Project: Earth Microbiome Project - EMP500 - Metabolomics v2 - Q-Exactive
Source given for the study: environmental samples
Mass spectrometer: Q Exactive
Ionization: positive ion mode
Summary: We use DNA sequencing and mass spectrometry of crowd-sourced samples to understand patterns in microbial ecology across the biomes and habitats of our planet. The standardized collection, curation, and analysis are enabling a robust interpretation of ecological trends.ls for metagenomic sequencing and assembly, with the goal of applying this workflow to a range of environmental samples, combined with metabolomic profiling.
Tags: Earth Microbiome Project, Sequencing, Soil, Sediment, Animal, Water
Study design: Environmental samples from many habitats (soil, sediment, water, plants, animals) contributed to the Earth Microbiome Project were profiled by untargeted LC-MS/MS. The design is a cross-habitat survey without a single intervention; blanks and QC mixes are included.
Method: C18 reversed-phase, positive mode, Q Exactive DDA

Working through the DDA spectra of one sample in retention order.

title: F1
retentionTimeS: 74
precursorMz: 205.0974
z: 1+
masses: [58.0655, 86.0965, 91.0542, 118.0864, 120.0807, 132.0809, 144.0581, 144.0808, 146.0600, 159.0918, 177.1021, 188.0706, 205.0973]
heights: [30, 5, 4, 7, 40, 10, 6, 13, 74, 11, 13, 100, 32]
label: ["C3H8N+", null, "C7H7+", null, "C8H10N+ (C3H3NO2 lost)", "C9H10N+ (C2H3NO2 lost)", null, "C10H10N+ (CH3NO2 lost)", "C9H8NO+ (C2H5NO lost)", "C10H11N2+ (CH2O2 lost)", "C10H13N2O+ (CO lost)", "C11H10NO2+ (NH3 lost)", "C11H13N2O2+ (precursor)"]
-> The ion is C11H13N2O2+.
Candidates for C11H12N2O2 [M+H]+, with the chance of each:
O=C1CNC(=O)C(Cc2ccccc2)N1 12%
something else 88%

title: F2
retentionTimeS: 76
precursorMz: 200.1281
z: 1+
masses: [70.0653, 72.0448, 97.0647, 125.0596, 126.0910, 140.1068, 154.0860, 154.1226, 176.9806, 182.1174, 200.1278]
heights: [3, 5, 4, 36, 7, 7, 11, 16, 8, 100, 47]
label: [null, "C3H6NO+", null, "C7H9O2+ (C3H9NO lost)", "C7H12NO+ (C3H6O2 lost)", "C8H14NO+ (C2H4O2 lost)", "C8H12NO2+ (C2H6O lost)", "C9H16NO+ (CH2O2 lost)", null, "C10H16NO2+ (H2O lost)", "C10H18NO3+ (precursor)"]
-> The ion is C10H18NO3+.

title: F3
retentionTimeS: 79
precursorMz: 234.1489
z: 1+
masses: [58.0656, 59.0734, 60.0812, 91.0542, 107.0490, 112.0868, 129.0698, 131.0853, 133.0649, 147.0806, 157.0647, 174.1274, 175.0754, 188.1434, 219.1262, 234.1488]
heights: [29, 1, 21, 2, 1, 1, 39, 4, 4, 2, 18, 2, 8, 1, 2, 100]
label: ["C3H8N+", null, "C3H10N+", "C7H7+", null, null, "C10H9+", "C10H11+", "C9H9O+", "C10H11O+ (C4H9NO lost)", "C11H9O+ (C3H11NO lost)", "C12H16N+ (C2H4O2 lost)", "C11H11O2+ (C3H9N lost)", null, null, "C14H20NO2+ (precursor)"]
-> The ion is C14H20NO2+.

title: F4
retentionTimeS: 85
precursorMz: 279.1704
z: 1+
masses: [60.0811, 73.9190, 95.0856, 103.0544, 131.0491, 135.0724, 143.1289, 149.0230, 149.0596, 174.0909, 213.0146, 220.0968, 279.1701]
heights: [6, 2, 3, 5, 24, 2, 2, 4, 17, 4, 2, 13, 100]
label: ["C3H10N+", null, "C7H11+", "C8H7+", "C9H7O+", null, null, "C8H5O3+", "C9H9O2+", "C11H12NO+", null, "C12H14NO3+ (C3H9N lost)", "C15H23N2O3+ (precursor)"]
-> Ion C15H23N2O3+, likely [M]+ of C15H23N2O3; structure open.
Candidates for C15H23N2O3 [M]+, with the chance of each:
C[N+](C)(C)CCC(=O)NC(Cc1ccccc1)C(=O)O (in silico) 21%
something else 79%

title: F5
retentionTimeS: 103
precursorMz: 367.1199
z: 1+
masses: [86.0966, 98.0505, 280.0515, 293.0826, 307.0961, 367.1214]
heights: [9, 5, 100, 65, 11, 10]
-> Unassigned.

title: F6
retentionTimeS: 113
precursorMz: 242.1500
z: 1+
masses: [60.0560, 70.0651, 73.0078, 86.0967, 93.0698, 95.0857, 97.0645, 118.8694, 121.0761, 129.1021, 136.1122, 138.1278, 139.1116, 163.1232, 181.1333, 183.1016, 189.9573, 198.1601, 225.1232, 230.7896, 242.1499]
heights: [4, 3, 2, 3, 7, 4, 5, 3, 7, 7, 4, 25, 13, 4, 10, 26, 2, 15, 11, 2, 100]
label: [null, "C4H8N+", null, "C5H12N+", "C7H9+", "C7H11+", "C6H9O+", null, "C7H9N2+", "C6H13N2O+", "C9H14N+", "C9H16N+", "C9H15O+", "C10H15N2+ (CH5NO3 lost)", "C10H17N2O+ (CH3NO2 lost)", "C10H15O3+ (CH5N3 lost)", null, "C10H20N3O+ (CO2 lost)", "C11H17N2O3+ (NH3 lost)", null, "C11H20N3O3+ (precursor)"]
-> Ion C11H20N3O3+, likely [M+H]+ of C11H19N3O3; structure open.

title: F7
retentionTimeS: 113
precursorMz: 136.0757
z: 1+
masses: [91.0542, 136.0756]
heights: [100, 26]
label: ["C7H7+ (CH3NO lost)", "C8H10NO+ (precursor)"]
-> The ion is C8H10NO+.

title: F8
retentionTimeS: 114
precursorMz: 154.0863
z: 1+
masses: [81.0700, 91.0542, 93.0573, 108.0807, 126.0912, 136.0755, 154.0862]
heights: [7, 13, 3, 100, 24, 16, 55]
label: ["C6H9+ (C2H3NO2 lost)", "C7H7+ (CH5NO2 lost)", null, "C7H10N+ (CH2O2 lost)", "C7H12NO+ (CO lost)", "C8H10NO+ (H2O lost)", "C8H12NO2+ (precursor)"]
-> The ion is C8H12NO2+.

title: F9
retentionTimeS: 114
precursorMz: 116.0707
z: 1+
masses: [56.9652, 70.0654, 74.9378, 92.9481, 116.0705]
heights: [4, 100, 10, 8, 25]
label: [null, "C4H8N+ pyrrolinium (proline/pyrrolidine immonium)", null, null, "C5H10NO2+ (precursor)"]
-> [M+H]+ of C5H9NO2: Proline, O=C(O)C1CCCN1.
Candidates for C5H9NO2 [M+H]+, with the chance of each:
Proline, O=C(O)C1CCCN1 96%
something else 4%

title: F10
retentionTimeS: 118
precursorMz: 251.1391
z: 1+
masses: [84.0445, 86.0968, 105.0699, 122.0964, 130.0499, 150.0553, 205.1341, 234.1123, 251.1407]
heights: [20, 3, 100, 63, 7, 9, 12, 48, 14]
label: ["C4H6NO+", null, "C8H9+", "C8H12N+", "C5H8NO3+", "C8H8NO2+", "C12H17N2O+ (CH2O2 lost)", "C13H16NO3+ (NH3 lost)", "C13H19N2O3+ (precursor)"]
-> Ion C13H19N2O3+, likely [M+H]+ of C13H18N2O3; structure open.
Candidates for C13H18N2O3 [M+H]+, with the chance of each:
2-amino-5-oxo-5-(2-phenylethylamino)pentanoic acid, NC(CCC(=O)NCCc1ccccc1)C(=O)O (in silico) 23%
something else 77%

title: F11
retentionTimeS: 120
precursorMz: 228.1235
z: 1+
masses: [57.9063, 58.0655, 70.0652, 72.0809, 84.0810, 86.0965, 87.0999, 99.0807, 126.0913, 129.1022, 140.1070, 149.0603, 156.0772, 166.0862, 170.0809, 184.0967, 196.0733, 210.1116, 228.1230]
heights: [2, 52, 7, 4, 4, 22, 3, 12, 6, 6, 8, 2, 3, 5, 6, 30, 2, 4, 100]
label: [null, "C3H8N+", "C4H8N+", "C4H10N+", "C5H10N+", "C5H12N+", null, "C6H11O+", "C7H12NO+", null, "C8H14NO+ (C3H4O3 lost)", "C9H9O2+ (C2H9NO2 lost)", null, "C9H12NO2+ (C2H6O2 lost)", "C8H12NO3+ (C3H6O lost)", "C9H14NO3+ (C2H4O lost)", null, "C11H16NO3+ (H2O lost)", "C11H18NO4+ (precursor)"]
-> The ion is C11H18NO4+.

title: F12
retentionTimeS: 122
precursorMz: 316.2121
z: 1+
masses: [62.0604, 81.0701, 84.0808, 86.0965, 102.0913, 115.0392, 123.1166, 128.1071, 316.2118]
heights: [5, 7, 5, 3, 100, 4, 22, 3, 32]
label: ["C2H8NO+", "C6H9+", "C5H10N+", null, "C5H12NO+", null, "C9H15+", null, "C16H30NO5+ (precursor)"]
-> Ion C16H30NO5+, likely [M+H]+ of C16H29NO5; structure open.
Candidates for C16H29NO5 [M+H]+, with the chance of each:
COC(=O)CCC(=O)OCCN1C(C)(C)CC(O)CC1(C)C 10%
CC1(C)CC(OC(=O)CCCC(=O)O)CC(C)(C)N1CCO (in silico) 4%
COC(=O)CCC(=O)OC1CC(C)(C)N(CCO)C(C)(C)C1 (in silico) 4%
something else 82%

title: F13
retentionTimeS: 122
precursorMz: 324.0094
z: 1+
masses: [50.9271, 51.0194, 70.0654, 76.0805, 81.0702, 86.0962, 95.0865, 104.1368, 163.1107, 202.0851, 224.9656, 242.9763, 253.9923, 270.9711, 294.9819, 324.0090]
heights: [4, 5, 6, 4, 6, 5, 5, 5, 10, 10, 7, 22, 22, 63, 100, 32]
label: [null, null, "C4H8N+", null, "C6H9+", null, null, null, null, "C10H10N4O+•", "C8H6BrN2O+ (C3H5N3O lost)", "C8H8BrN2O2+ (C3H3N3 lost)", "C9H9BrN3O+ (C2H2N2O lost)", null, "C10H8BrN4O2+ (CH3N lost)", "C11H11BrN5O2+ (precursor)"]
-> Ion C11H11BrN5O2+, likely [M+H]+ of C11H10BrN5O2; structure open.
Candidates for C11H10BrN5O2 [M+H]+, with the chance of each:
10Z-Hymenialdisine, NC1=NC(=O)C(=C2CCNC(=O)c3[nH]c(Br)cc32)N1 38%
Nc1nc(O)c(C2=CCNC(=O)c3[nH]cc(Br)c32)[nH]1 12%
something else 50%

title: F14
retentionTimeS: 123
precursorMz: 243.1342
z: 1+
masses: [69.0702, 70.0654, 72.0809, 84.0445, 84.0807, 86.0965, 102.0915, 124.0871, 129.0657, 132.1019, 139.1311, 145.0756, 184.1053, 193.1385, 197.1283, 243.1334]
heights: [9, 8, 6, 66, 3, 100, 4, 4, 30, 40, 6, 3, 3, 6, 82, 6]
label: ["C5H9+", "C4H8N+", "C4H10N+", "C4H6NO+", "C5H10N+", "C5H12N+", null, null, "C5H9N2O2+", "C6H14NO2+", null, null, null, null, "C10H17N2O2+ (CH2O2 lost)", "C11H19N2O4+ (precursor)"]
-> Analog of Pyroglutamylvaline (CC(C)C(NC(=O)C1CCC(=O)N1)C(=O)O); mass difference +14.0157, +CH2. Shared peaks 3, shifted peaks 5. So [M+H]+ of C11H18N2O4. Suggests one more CH2 (methylated form or homolog). The formula is firmer than the structure.

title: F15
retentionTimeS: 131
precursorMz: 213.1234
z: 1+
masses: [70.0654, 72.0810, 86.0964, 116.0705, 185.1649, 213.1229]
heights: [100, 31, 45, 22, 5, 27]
label: ["C4H8N+", "C4H10N+", "C5H12N+", "C5H10NO2+ (C5H7NO lost)", null, "C10H17N2O3+ (precursor)"]
-> Ion C10H17N2O3+, likely [M+H]+ of C10H16N2O3; structure open.
Candidates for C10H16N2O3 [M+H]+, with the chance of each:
Pro-Pro, O=C(O)C1CCCN1C(=O)C1CCCN1 35%
something else 65%

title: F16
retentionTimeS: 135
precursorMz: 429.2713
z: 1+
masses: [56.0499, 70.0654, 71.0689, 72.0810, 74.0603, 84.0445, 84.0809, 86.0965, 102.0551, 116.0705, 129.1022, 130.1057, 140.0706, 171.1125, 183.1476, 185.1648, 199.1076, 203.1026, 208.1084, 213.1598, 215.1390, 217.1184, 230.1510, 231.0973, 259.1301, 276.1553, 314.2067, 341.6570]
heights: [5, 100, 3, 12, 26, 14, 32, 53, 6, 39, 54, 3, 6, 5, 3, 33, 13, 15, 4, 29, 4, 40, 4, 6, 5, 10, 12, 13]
label: ["C3H6N+", "C4H8N+", null, "C4H10N+", "C3H8NO+", "C4H6NO+", "C5H10N+", "C5H12N+", "C4H8NO2+", "C5H10NO2+", "C6H13N2O+", null, "C7H10NO2+", "C8H15N2O2+", null, "C10H21N2O+", "C9H15N2O3+", "C8H15N2O4+", "C10H14N3O2+", "C11H21N2O2+", null, "C9H17N2O4+", null, "C9H15N2O5+", null, "C11H22N3O5+", "C15H28N3O4+", null]
-> Ion C20H37N4O6+, likely [M+H]+ of C20H36N4O6; structure open.

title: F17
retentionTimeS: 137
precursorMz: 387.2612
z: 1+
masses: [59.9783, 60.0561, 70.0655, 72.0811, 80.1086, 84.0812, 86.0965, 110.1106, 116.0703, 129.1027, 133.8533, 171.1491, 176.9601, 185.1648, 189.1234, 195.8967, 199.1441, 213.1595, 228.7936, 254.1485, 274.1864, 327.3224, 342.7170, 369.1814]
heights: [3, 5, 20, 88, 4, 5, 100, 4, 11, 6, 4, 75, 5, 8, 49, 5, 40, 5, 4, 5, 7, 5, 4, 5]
label: [null, null, "C4H8N+", "C4H10N+", null, "C5H10N+", "C5H12N+", null, "C5H10NO2+", "C6H13N2O+", null, "C9H19N2O+", null, "C10H21N2O+", "C8H17N2O3+", null, "C10H19N2O2+", "C11H21N2O2+", null, null, null, null, null, null]
-> Ion C18H35N4O5+, likely [M+H]+ of C18H34N4O5; structure open. Likely class: Polypeptides.

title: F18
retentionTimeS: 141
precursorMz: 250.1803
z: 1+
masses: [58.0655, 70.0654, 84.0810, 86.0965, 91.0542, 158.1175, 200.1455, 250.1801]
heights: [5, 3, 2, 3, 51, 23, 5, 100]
label: ["C3H8N+", "C4H8N+", null, "C5H12N+", "C7H7+", "C8H16NO2+ (C7H8 lost)", null, "C15H24NO2+ (precursor)"]
-> Ion C15H24NO2+, likely [M]+ of C15H24NO2; structure open.
Candidates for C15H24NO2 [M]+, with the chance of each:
C[N+](C)(CCCCCC(=O)O)Cc1ccccc1 (in silico) 23%
something else 77%

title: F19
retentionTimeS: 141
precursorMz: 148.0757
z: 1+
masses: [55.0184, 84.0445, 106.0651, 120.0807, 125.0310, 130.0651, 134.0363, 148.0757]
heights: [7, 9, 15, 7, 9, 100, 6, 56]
label: ["C3H3O+ (C6H7N lost)", "C4H6NO+ (C5H4 lost)", "C7H8N+ (C2H2O lost)", "C8H10N+ (CO lost)", null, "C9H8N+ (H2O lost)", null, "C9H10NO+ (precursor)"]
-> Ion C9H10NO+, likely [M+H]+ of C9H9NO; structure open.

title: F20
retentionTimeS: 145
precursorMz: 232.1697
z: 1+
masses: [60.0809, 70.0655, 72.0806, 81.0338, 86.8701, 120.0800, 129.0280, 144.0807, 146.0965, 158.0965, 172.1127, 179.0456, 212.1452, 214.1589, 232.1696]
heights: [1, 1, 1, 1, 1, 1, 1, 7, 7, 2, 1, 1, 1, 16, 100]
label: ["C3H10N+", "C4H8N+", "C4H10N+", "C5H5O+", null, "C8H10N+", null, "C10H10N+ (C5H12O lost)", "C10H12N+ (C5H10O lost)", "C11H12N+ (C4H10O lost)", "C12H14N+ (C3H8O lost)", null, null, "C15H20N+ (H2O lost)", "C15H22NO+ (precursor)"]
-> The ion is C15H22NO+.

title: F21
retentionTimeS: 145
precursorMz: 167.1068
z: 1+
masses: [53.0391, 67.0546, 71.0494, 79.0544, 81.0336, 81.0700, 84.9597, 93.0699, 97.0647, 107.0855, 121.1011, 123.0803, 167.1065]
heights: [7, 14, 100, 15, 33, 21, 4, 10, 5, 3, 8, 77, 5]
label: ["C4H5+", "C5H7+", "C4H7O+ (C6H8O lost)", "C6H7+ (C4H8O2 lost)", "C5H5O+ (C5H10O lost)", "C6H9+ (C4H6O2 lost)", null, "C7H9+ (C3H6O2 lost)", "C6H9O+ (C4H6O lost)", null, "C9H13+ (CH2O2 lost)", "C8H11O+ (C2H4O lost)", "C10H15O2+ (precursor)"]
-> The ion is C10H15O2+.

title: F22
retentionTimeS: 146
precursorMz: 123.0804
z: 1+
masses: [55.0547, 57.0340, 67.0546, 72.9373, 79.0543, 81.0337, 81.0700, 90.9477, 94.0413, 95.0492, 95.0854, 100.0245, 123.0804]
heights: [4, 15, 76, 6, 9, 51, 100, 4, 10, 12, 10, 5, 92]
label: [null, "C3H5O+ (C5H6 lost)", "C5H7+ (C3H4O lost)", null, "C6H7+ (C2H4O lost)", "C5H5O+ (C3H6 lost)", "C6H9+ (C2H2O lost)", null, "C6H6O+•", "C6H7O+ (C2H4 lost)", "C7H11+ (CO lost)", null, "C8H11O+ (precursor)"]
-> The ion is C8H11O+.
